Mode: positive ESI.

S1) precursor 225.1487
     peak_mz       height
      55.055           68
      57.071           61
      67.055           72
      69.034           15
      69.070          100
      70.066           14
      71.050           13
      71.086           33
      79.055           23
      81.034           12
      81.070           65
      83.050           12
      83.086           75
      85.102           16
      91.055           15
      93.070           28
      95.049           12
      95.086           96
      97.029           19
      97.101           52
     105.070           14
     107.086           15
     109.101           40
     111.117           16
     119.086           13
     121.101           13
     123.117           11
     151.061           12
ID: Level 4: C13H21O3+. Retention time: 0.2 min.
Annotated peaks: 55.055 C4H7+; 57.071 C4H9+; 67.055 C5H7+; 69.034 C4H5O+; 69.070 C5H9+; 71.050 C4H7O+; 71.086 C5H11+; 79.055 C6H7+; 81.034 C5H5O+; 81.070 C6H9+; 83.050 C5H7O+; 83.086 C6H11+; 85.102 C6H13+; 91.055 C7H7+; 93.070 C7H9+; 95.049 C6H7O+; 95.086 C7H11+; 97.029 C5H5O2+; 97.101 C7H13+; 105.070 C8H9+; 107.086 C8H11+; 109.101 C8H13+; 111.117 C8H15+; 119.086 C9H11+; 121.101 C9H13+; 123.117 C9H15+

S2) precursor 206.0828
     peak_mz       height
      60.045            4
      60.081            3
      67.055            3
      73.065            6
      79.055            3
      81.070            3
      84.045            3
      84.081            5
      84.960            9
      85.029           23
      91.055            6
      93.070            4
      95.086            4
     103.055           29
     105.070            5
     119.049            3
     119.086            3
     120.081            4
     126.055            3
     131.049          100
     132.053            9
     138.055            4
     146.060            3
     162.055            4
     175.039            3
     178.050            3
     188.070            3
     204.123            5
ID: Composition C11H12NO3+; not identified further. Confidence 0.91. Retention time: 2.4 min.
Annotated peaks: 85.029 C4H5O2+; 91.055 C7H7+; 103.055 C8H7+; 105.070 C8H9+; 120.081 C8H10N+ loss of C3H2O3; 131.049 C9H7O+ loss of C2H5NO2; 138.055 C7H8NO2+ loss of C4H4O

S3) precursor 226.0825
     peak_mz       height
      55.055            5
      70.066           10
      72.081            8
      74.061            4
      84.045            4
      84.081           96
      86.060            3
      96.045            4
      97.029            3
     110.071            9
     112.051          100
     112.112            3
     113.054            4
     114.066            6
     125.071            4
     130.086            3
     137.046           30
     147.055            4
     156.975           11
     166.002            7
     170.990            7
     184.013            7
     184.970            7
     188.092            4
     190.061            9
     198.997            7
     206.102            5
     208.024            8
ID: Ion C9H12N3O4+, likely [M+H]+ of C9H11N3O4; structure open. Confidence 0.71. Retention time: 0.4 min.
Structure candidates for C9H11N3O4 [M+H]+, most likely first: Ancitabine, N=c1ccn2c(n1)OC1C(O)C(CO)OC12 (0.09); 3'-deoxy-3',4'-didehydro-cytidine, Nc1ccn(C2OC(CO)=CC2O)c(=O)n1 (0.08); N=c1ccn2c(n1)OCC1C(O)C(O)OC12 (0.05); something else (0.78)
Annotated peaks: 55.055 C4H7+; 70.066 C4H8N+; 84.081 C5H10N+; 96.045 C5H6NO+; 110.071 C5H8N3+; 112.051 C4H6N3O+; 114.066 C4H8N3O+; 125.071 C6H9N2O+; 190.061 C9H8N3O2+ loss of 2 H2O

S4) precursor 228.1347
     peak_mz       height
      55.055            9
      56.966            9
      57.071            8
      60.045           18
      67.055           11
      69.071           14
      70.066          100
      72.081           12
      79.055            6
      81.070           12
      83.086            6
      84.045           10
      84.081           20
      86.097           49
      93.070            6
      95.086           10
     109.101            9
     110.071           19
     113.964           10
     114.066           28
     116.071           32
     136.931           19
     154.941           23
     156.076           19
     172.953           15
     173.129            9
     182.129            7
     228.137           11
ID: Composition C10H18N3O3+; not identified further. Another ion of the same compound would help confirm this. Confidence 0.94. Retention time: 1.1 min.
Annotated peaks: 55.055 C4H7+; 57.071 C4H9+; 60.045 C2H6NO+; 67.055 C5H7+; 69.071 C5H9+; 70.066 C4H8N+; 72.081 C4H10N+; 79.055 C6H7+; 81.070 C6H9+; 83.086 C6H11+; 84.045 C4H6NO+; 84.081 C5H10N+; 86.097 C5H12N+; 93.070 C7H9+; 95.086 C7H11+; 109.101 C8H13+; 110.071 C5H8N3+; 114.066 C4H8N3O+; 116.071 C5H10NO2+; 156.076 C6H10N3O2+ loss of C4H8O; 173.129 C8H17N2O2+ loss of C2HNO; 182.129 C9H16N3O+ loss of CH2O2; 228.137 C10H18N3O3+ precursor

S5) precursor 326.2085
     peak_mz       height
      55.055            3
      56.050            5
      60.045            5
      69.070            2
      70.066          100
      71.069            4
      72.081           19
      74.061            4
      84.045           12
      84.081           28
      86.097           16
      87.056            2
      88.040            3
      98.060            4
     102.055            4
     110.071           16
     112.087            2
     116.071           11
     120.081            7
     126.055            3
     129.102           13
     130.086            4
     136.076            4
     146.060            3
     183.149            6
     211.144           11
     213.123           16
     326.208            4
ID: Ion C16H28N3O4+, likely [M+H]+ of C16H27N3O4; structure open. Confidence 0.91. Retention time: 2.0 min.
Structure candidates for C16H27N3O4 [M+H]+, most likely first: Pro-Ile-Pro, CCC(C)C(NC(=O)C1CCCN1)C(=O)N1CCCC1C(=O)O (0.39); Pro-Leu-Pro, CC(C)CC(NC(=O)C1CCCN1)C(=O)N1CCCC1C(=O)O (0.07); Ile-Pro-Pro, CCC(C)C(N)C(=O)N1CCCC1C(=O)N1CCCC1C(=O)O (0.04); something else (0.50)
Annotated peaks: 56.050 C3H6N+; 60.045 C2H6NO+; 70.066 C4H8N+; 72.081 C4H10N+; 74.061 C3H8NO+; 84.045 C4H6NO+; 84.081 C5H10N+; 86.097 C5H12N+; 98.060 C5H8NO+; 110.071 C5H8N3+; 116.071 C5H10NO2+; 120.081 C8H10N+; 129.102 C6H13N2O+; 183.149 C10H19N2O+; 211.144 C11H19N2O2+; 213.123 C10H17N2O3+; 326.208 C16H28N3O4+ precursor

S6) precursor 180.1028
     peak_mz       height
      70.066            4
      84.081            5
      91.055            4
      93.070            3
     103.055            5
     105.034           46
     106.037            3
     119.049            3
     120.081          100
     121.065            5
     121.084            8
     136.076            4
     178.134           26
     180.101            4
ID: Ion C10H14NO2+, likely [M+H]+ of C10H13NO2; structure open. Confidence 0.94. Retention time: 2.1 min.
Structure candidates for C10H13NO2 [M+H]+, most likely first: Methyl l-phenylalaninate, COC(=O)C(N)Cc1ccccc1 (0.26); something else (0.74)
Annotated peaks: 70.066 C4H8N+; 84.081 C5H10N+ loss of C5H4O2; 103.055 C8H7+ loss of C2H7NO2; 105.034 C7H5O+ loss of C3H9NO; 120.081 C8H10N+ loss of C2H4O2; 121.065 C8H9O+ loss of C2H5NO; 136.076 C8H10NO+ loss of C2H4O; 180.101 C10H14NO2+ precursor

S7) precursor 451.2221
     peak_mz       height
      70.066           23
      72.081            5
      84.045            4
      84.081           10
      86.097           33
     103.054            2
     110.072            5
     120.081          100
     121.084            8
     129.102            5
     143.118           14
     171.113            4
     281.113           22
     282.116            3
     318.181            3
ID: Ion C21H31N4O7+, likely [M+H]+ of C21H30N4O7; structure open. Likely class: Polypeptides. Confidence 0.98. Retention time: 2.3 min.
Annotated peaks: 70.066 C4H8N+; 72.081 C4H10N+; 84.045 C4H6NO+; 84.081 C5H10N+; 86.097 C5H12N+; 110.072 C5H8N3+; 120.081 C8H10N+; 129.102 C6H13N2O+; 143.118 C7H15N2O+; 171.113 C8H15N2O2+; 281.113 C13H17N2O5+

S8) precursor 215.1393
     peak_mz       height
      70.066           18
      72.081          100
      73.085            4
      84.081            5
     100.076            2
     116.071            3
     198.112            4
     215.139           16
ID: Ion C10H19N2O3+, likely [M+H]+ of C10H18N2O3; structure open. Likely class: Carboxylic acids and derivatives. Confidence 0.95. Retention time: 0.4 min.
Annotated peaks: 70.066 C4H8N+; 72.081 C4H10N+; 84.081 C5H10N+; 198.112 C10H16NO3+ loss of NH3; 215.139 C10H19N2O3+ precursor

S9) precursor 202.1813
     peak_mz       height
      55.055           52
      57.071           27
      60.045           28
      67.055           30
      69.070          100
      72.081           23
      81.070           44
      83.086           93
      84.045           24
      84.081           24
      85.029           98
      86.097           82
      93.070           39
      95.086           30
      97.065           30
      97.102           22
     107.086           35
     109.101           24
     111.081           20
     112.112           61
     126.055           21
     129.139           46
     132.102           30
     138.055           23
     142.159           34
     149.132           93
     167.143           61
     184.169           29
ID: Composition C11H24NO2+; not identified further. Confidence 0.92. Retention time: 2.5 min.
Annotated peaks: 55.055 C4H7+; 57.071 C4H9+; 60.045 C2H6NO+; 67.055 C5H7+; 69.070 C5H9+; 72.081 C4H10N+; 81.070 C6H9+; 83.086 C6H11+; 84.045 C4H6NO+; 84.081 C5H10N+; 85.029 C4H5O2+; 86.097 C5H12N+; 93.070 C7H9+; 95.086 C7H11+; 97.065 C6H9O+; 97.102 C7H13+; 107.086 C8H11+ loss of C3H13NO2; 109.101 C8H13+ loss of C3H11NO2; 111.081 C7H11O+ loss of C4H13NO; 112.112 C7H14N+ loss of C4H10O2; 132.102 C6H14NO2+ loss of C5H10; 142.159 C9H20N+ loss of C2H4O2; 149.132 C11H17+ loss of 2 H2O + NH3; 167.143 C11H19O+ loss of H2O + NH3; 184.169 C11H22NO+ loss of H2O

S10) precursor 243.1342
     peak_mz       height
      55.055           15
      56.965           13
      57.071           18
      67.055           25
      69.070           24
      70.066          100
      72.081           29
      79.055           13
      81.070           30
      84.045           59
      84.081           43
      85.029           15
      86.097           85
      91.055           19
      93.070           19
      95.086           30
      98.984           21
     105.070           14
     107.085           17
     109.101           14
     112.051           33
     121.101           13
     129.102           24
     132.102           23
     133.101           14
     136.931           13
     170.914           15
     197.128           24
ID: Composition C11H19N2O4+; not identified further. Confidence 0.97. Retention time: 1.1 min.
Annotated peaks: 55.055 C4H7+; 57.071 C4H9+; 67.055 C5H7+; 69.070 C5H9+; 70.066 C4H8N+; 72.081 C4H10N+; 79.055 C6H7+; 81.070 C6H9+; 84.045 C4H6NO+; 84.081 C5H10N+; 85.029 C4H5O2+; 86.097 C5H12N+; 91.055 C7H7+; 93.070 C7H9+; 95.086 C7H11+; 105.070 C8H9+; 107.085 C8H11+; 109.101 C8H13+; 121.101 C9H13+; 129.102 C6H13N2O+; 132.102 C6H14NO2+; 133.101 C10H13+; 197.128 C10H17N2O2+ loss of CH2O2

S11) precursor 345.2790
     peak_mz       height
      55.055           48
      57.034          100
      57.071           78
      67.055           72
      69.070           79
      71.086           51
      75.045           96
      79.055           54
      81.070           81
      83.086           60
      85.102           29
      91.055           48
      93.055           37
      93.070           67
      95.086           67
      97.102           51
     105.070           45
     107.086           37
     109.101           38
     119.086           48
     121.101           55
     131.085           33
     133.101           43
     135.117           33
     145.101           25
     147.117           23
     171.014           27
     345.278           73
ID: Tentative composition C23H37O2+. Confidence 0.89. Retention time: 0.1 min.
Annotated peaks: 55.055 C4H7+; 57.034 C3H5O+; 57.071 C4H9+; 67.055 C5H7+; 69.070 C5H9+; 71.086 C5H11+; 75.045 C3H7O2+; 79.055 C6H7+; 81.070 C6H9+; 83.086 C6H11+; 85.102 C6H13+; 91.055 C7H7+; 93.070 C7H9+; 95.086 C7H11+; 97.102 C7H13+; 105.070 C8H9+; 107.086 C8H11+; 109.101 C8H13+; 119.086 C9H11+; 121.101 C9H13+; 131.085 C10H11+; 133.101 C10H13+; 135.117 C10H15+; 145.101 C11H13+; 147.117 C11H15+; 345.278 C23H37O2+ precursor

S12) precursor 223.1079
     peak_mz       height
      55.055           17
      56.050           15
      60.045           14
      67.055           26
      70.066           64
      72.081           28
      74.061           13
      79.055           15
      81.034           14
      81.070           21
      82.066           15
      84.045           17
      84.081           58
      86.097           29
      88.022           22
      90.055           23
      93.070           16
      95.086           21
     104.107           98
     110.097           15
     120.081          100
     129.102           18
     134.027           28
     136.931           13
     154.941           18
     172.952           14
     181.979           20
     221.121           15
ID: Ion C11H15N2O3+, likely [M+H]+ of C11H14N2O3; structure open. Confidence 0.92. Retention time: 0.6 min.
Annotated peaks: 55.055 C4H7+; 56.050 C3H6N+; 60.045 C2H6NO+; 67.055 C5H7+; 70.066 C4H8N+; 72.081 C4H10N+; 74.061 C3H8NO+; 79.055 C6H7+; 81.034 C5H5O+; 81.070 C6H9+; 82.066 C5H8N+; 84.045 C4H6NO+; 84.081 C5H10N+; 86.097 C5H12N+; 90.055 C3H8NO2+; 93.070 C7H9+; 95.086 C7H11+; 110.097 C7H12N+; 120.081 C8H10N+

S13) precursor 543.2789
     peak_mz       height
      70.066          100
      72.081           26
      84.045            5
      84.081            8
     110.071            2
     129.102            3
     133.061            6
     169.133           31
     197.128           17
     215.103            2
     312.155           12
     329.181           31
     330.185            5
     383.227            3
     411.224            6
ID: Ion C23H39N6O9+, likely [M+H]+ of C23H38N6O9; structure open. Likely class: Polypeptides. Confidence 0.98. Retention time: 2.0 min.
Structure candidates for C23H38N6O9 [M+H]+, most likely first: CC(C)C(N)C(=O)NC(CC(=O)O)C(=O)N1CCCC1C(=O)NC(C(=O)NC(CC(N)=O)C(=O)O)C(C)C (in silico) (0.20); something else (0.80)
Annotated peaks: 70.066 C4H8N+; 72.081 C4H10N+; 84.045 C4H6NO+; 84.081 C5H10N+; 133.061 C4H9N2O3+; 169.133 C9H17N2O+; 197.128 C10H17N2O2+; 411.224 C19H31N4O6+

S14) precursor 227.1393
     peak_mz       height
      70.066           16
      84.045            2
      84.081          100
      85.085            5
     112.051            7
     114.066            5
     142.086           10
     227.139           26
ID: Ion C11H19N2O3+, likely [M+H]+ of C11H18N2O3; structure open. Likely class: Carboxylic acids and derivatives. Confidence 0.95. Retention time: 0.4 min.
Annotated peaks: 70.066 C4H8N+; 84.081 C5H10N+; 142.086 C7H12NO2+ loss of C4H7NO; 227.139 C11H19N2O3+ precursor

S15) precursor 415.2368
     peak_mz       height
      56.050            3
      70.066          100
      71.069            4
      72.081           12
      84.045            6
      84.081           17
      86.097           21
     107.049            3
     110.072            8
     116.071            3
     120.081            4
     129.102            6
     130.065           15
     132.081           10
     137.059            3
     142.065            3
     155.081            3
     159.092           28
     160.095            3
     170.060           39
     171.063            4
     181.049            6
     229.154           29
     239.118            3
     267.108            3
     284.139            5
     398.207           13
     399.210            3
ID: Ion C22H31N4O4+, likely [M+H]+ of C22H30N4O4; structure open. Confidence 0.98. Retention time: 2.4 min.
Structure candidates for C22H30N4O4 [M+H]+, most likely first: CCC(C)C(NC(=O)C1CCCN1C(=O)C(N)Cc1c[nH]c2ccccc12)C(=O)O (0.49); CC(C)CC(NC(=O)C1CCCN1C(=O)C(N)Cc1c[nH]c2ccccc12)C(=O)O (0.05); something else (0.46)
Annotated peaks: 70.066 C4H8N+; 72.081 C4H10N+; 84.045 C4H6NO+; 84.081 C5H10N+; 86.097 C5H12N+; 110.072 C5H8N3+; 120.081 C8H10N+; 129.102 C6H13N2O+; 130.065 C9H8N+; 132.081 C9H10N+; 159.092 C10H11N2+; 170.060 C11H8NO+; 181.049 C9H9O4+; 229.154 C11H21N2O3+; 398.207 C22H28N3O4+ loss of NH3

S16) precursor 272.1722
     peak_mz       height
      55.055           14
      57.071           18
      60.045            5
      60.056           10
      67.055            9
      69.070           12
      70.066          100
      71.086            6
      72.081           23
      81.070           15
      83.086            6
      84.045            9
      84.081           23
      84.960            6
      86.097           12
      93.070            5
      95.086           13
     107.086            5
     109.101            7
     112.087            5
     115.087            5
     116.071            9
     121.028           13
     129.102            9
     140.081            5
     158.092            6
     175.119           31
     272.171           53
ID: Ion C11H22N5O3+, likely [M+H]+ of C11H21N5O3; structure open. Likely class: Carboxylic acids and derivatives. Confidence 0.98. Retention time: 1.9 min.
Annotated peaks: 55.055 C4H7+; 57.071 C4H9+; 60.045 C2H6NO+; 67.055 C5H7+; 69.070 C5H9+; 70.066 C4H8N+; 71.086 C5H11+; 72.081 C4H10N+; 81.070 C6H9+; 83.086 C6H11+; 84.045 C4H6NO+; 84.081 C5H10N+; 86.097 C5H12N+; 93.070 C7H9+; 95.086 C7H11+; 107.086 C8H11+; 109.101 C8H13+; 112.087 C5H10N3+; 115.087 C5H11N2O+; 116.071 C5H10NO2+; 121.028 C7H5O2+; 129.102 C6H13N2O+; 140.081 C6H10N3O+; 158.092 C6H12N3O2+; 175.119 C6H15N4O2+ loss of C5H7NO; 272.171 C11H22N5O3+ precursor

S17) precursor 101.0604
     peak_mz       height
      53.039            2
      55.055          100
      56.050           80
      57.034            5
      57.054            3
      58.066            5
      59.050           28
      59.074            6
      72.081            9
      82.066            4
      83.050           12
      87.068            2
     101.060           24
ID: Ion C5H9O2+, likely [M+H]+ of C5H8O2; structure open. Confidence 0.98. Retention time: 0.3 min.
Structure candidates for C5H8O2 [M+H]+, most likely first: 5-valerolactone, O=C1CCCCO1 (0.49); 4-pentenoic acid, C=CCCC(=O)O (0.05); Gamma-Valerolactone, CC1CCC(=O)O1 (0.05); Glutaraldehyde, O=CCCCC=O (0.03); something else (0.38)
Annotated peaks: 55.055 C4H7+ loss of CH2O2; 57.034 C3H5O+ loss of C2H4O; 59.050 C3H7O+ loss of C2H2O; 83.050 C5H7O+ loss of H2O; 101.060 C5H9O2+ precursor

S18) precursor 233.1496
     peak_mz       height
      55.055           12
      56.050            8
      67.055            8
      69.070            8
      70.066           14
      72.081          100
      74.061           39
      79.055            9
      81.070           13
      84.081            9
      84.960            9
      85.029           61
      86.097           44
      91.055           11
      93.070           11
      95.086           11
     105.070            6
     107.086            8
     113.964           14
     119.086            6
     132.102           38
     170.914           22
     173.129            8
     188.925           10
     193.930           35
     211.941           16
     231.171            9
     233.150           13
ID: Composition C10H21N2O4+; not identified further. Likely class: Carboxylic acids and derivatives. Confidence 1.00. Retention time: 1.8 min.
Annotated peaks: 55.055 C4H7+; 56.050 C3H6N+; 67.055 C5H7+; 69.070 C5H9+; 70.066 C4H8N+; 72.081 C4H10N+; 74.061 C3H8NO+; 79.055 C6H7+; 81.070 C6H9+; 84.081 C5H10N+; 85.029 C4H5O2+; 86.097 C5H12N+; 91.055 C7H7+; 93.070 C7H9+; 95.086 C7H11+; 105.070 C8H9+; 107.086 C8H11+; 119.086 C9H11+; 132.102 C6H14NO2+; 173.129 C8H17N2O2+ loss of C2H4O2; 233.150 C10H21N2O4+ precursor

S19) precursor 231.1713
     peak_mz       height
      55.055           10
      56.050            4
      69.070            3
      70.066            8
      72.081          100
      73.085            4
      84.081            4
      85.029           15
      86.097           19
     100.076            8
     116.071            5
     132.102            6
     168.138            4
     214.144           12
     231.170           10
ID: Tentative composition C11H23N2O3+. Likely class: Carboxylic acids and derivatives. Confidence 0.65. Retention time: 2.1 min.
Annotated peaks: 55.055 C4H7+; 70.066 C4H8N+; 72.081 C4H10N+; 85.029 C4H5O2+; 86.097 C5H12N+; 100.076 C5H10NO+; 116.071 C5H10NO2+; 132.102 C6H14NO2+ loss of C5H9NO; 168.138 C10H18NO+ loss of CH5NO2; 214.144 C11H20NO3+ loss of NH3; 231.170 C11H23N2O3+ precursor

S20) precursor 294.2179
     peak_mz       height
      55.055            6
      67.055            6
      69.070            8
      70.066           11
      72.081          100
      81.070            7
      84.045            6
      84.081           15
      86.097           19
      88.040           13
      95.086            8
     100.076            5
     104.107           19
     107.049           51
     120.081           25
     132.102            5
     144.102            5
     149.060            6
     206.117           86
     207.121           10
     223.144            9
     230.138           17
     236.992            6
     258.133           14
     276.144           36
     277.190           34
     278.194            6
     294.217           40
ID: Ion C16H28N3O2+, likely [M+H]+ of C16H27N3O2; structure open. Confidence 0.93. Retention time: 0.5 min.
Structure candidates for C16H27N3O2 [M+H]+, most likely first: NCCCCNCCCNC(=O)CCc1ccc(O)cc1 (in silico) (0.09); NCCCNCCCCNC(=O)CCc1ccc(O)cc1 (in silico) (0.03); something else (0.88)
Annotated peaks: 55.055 C4H7+; 67.055 C5H7+; 69.070 C5H9+; 70.066 C4H8N+; 72.081 C4H10N+; 81.070 C6H9+; 84.045 C4H6NO+; 84.081 C5H10N+; 86.097 C5H12N+; 88.040 C3H6NO2+; 95.086 C7H11+; 100.076 C5H10NO+; 104.107 C5H14NO+; 107.049 C7H7O+; 120.081 C8H10N+; 132.102 C6H14NO2+; 144.102 C7H14NO2+; 149.060 C9H9O2+; 206.117 C12H16NO2+ loss of C4H12N2; 223.144 C12H19N2O2+ loss of C4H9N; 294.217 C16H28N3O2+ precursor

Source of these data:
Species: Mus musculus
Instrument: Q Exactive Plus
Preparation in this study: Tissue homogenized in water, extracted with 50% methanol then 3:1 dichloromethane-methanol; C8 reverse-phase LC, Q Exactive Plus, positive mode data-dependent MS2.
Intestine segment position: C
Material: large intestine tissue
Health: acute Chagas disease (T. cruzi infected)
Time: 10 days of treatment
Treatment: carnitine
Title: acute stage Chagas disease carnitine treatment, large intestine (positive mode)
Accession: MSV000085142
